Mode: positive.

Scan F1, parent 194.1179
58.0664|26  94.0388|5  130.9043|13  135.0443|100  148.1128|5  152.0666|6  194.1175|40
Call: The ion is C11H16NO2+. Estimated probability 0.99. Retention time: 11.9 min.
Annotated peaks: 194.1175 C11H16NO2+ precursor; 148.1128 C10H14N+ loss of CH2O2; 135.0443 C8H7O2+ loss of C3H9N

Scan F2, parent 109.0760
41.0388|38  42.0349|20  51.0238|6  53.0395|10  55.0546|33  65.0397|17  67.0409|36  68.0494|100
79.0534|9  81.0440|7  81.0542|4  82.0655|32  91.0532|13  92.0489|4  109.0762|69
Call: The ion is C6H9N2+. Estimated probability 1.00. Retention time: 13.2 min.
Annotated peaks: 109.0762 C6H9N2+ precursor; 92.0489 C6H6N+ loss of NH3; 82.0655 C5H8N+ loss of HCN; 81.0440 C4H5N2+ loss of C2H4; 68.0494 C4H6N+ loss of C2H3N; 55.0546 C4H7+ loss of C2H2N2; 53.0395 C4H5+ loss of C2H4N2; 51.0238 C4H3+ loss of C2H6N2; 42.0349 C2H4N+ loss of C4H5N; 41.0388 C3H5+ loss of C3H4N2

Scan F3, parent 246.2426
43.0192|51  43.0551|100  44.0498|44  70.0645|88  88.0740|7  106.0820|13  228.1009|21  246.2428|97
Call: The ion is C14H32NO2+. Likely class: Fatty Acyls. Estimated probability 1.00. Retention time: 9.9 min.
Annotated peaks: 246.2428 C14H32NO2+ precursor; 70.0645 C4H8N+ loss of C10H24O2; 44.0498 C2H6N+; 43.0551 C3H7+
Structure candidates for C14H28O2 [M+NH4]+, most likely first: Myristic acid, CCCCCCCCCCCCCC(=O)O, p=0.30; Methyl tridecanoate, CCCCCCCCCCCCC(=O)OC, p=0.05; Ethyl dodecanoate, CCCCCCCCCCCC(=O)OCC, p=0.03; not listed, p=0.62

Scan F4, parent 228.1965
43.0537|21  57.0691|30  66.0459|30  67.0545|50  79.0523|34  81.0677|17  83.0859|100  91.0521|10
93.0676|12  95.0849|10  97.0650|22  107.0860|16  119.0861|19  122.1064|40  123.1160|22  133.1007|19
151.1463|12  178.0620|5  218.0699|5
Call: The ion is C13H26NO2+. Estimated probability 0.95. Retention time: 13.8 min.
Annotated peaks: 133.1007 C10H13+ loss of C3H13NO2; 123.1160 C9H15+ loss of C4H11NO2; 119.0861 C9H11+ loss of C4H15NO2; 107.0860 C8H11+ loss of C5H15NO2; 97.0650 C6H9O+ loss of C7H17NO; 95.0849 C7H11+ loss of C6H15NO2; 83.0859 C6H11+ loss of C7H15NO2; 67.0545 C5H7+ loss of C8H19NO2; 57.0691 C4H9+ loss of C9H17NO2; 43.0537 C3H7+ loss of C10H19NO2

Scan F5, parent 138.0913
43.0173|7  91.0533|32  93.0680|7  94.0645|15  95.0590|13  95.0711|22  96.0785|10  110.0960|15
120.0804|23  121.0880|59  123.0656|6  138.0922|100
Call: Likely formula C8H11NO ([M+H]+, ion C8H12NO+). Estimated probability 0.71. Retention time: 12.3 min.
Annotated peaks: 138.0922 C8H12NO+ precursor; 121.0880 C8H11N+•; 120.0804 C8H10N+ loss of H2O; 110.0960 C7H12N+ loss of CO; 94.0645 C6H8N+ loss of C2H4O; 91.0533 C7H7+ loss of CH5NO; 43.0173 C2H3O+ loss of C6H9N
Structure candidates, most likely first: 2,4,6-Trimethylpyridine 1-oxide, Cc1cc(C)[n+]([O-])c(C)c1 as [M+H]+, p=0.12; 1-hydroxy-2,4,5-trimethylpyridin-1-ium, Cc1cc(C)[n+](O)cc1C as [M]+, p=0.12; 1-hydroxy-2,3,6-trimethylpyridin-1-ium, Cc1ccc(C)[n+](O)c1C as [M]+, p=0.09; 1-hydroxy-2,3,4-trimethylpyridin-1-ium, Cc1cc[n+](O)c(C)c1C as [M]+, p=0.07; 2,3,5-trimethyl-1-oxidopyridin-1-ium, Cc1cc(C)c(C)[n+]([O-])c1 as [M+H]+, p=0.04; not listed, p=0.56

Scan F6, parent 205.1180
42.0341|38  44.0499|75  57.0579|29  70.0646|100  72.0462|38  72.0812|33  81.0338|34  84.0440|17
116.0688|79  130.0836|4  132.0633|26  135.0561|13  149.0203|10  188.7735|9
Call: Likely formula C8H16N2O4 ([M+H]+, ion C8H17N2O4+). Likely class: Carboxylic acids and derivatives. Estimated probability 0.94. Retention time: 13.2 min.
Annotated peaks: 135.0561 C7H7N2O+ loss of CH10O3; 84.0440 C4H6NO+ loss of C4H11NO3; 81.0338 C5H5O+ loss of C3H12N2O3; 72.0812 C4H10N+ loss of C4H7NO4; 70.0646 C4H8N+ loss of C4H9NO4; 44.0499 C2H6N+ loss of C6H11NO4; 42.0341 C2H4N+ loss of C6H13NO4
Structure candidates for C8H16N2O4 [M+H]+, most likely first: O=CN(CCO)CCN(C=O)CCO, p=0.34; not listed, p=0.66

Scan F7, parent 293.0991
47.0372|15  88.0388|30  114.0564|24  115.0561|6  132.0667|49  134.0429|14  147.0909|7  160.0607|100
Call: [M+H]+ of C10H16N2O8: EDTA, O=C(O)CN(CCN(CC(=O)O)CC(=O)O)CC(=O)O, or an isomer much like it. Likely class: Carboxylic acids and derivatives. Estimated probability 0.92. Retention time: 12.3 min.
Annotated peaks: 160.0607 C6H10NO4+ loss of C4H7NO4; 147.0909 C9H11N2+ loss of CH6O8; 88.0388 C3H6NO2+
Structure candidates for C10H16N2O8 [M+H]+, most likely first: EDTA, O=C(O)CN(CCN(CC(=O)O)CC(=O)O)CC(=O)O, p=0.45; not listed, p=0.55

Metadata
Source: Homo sapiens
Acquired on: 6545 Q-TOF LC/MS
Run details: dose: 2 uL injection
Title: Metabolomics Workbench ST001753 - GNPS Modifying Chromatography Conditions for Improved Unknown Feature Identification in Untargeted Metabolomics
